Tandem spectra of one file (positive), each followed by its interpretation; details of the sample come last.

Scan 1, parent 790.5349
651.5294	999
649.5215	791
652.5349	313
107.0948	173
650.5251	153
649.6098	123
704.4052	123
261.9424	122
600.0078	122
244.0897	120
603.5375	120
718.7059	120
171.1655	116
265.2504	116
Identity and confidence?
Level 3: PE 40:7 | C45H76NO8P | [M+H]+. Observed at 13.5 min.

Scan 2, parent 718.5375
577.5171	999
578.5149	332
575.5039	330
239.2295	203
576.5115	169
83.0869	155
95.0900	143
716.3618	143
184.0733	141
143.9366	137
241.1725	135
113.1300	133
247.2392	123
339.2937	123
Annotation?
Ion formula C39H77NO8P+; adduct and structure open. Observed at 10.6 min.

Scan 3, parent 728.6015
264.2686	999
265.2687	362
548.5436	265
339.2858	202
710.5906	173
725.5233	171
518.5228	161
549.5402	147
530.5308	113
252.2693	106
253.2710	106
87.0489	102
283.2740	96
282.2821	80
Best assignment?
Head-group and chain ions give hexosylceramide: HexCer 18:1;O2/18:0, C42H81NO8, [M+H]+. Double-bond positions are not determined. Observed at 12.1 min.

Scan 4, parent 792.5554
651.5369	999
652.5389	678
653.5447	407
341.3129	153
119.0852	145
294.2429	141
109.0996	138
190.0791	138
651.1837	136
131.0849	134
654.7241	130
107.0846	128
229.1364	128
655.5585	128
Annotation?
Level 3: PE 40:6 | C45H78NO8P | [M+H]+. Observed at 13.1 min.

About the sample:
Organism: Mus musculus
MS platform: maXis
Genotype: germ free
Extract: methanol-water (1:1)
Sex: female
Health: healthy
Method: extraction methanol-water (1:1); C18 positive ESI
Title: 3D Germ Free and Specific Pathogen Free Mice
Keywords: mouse
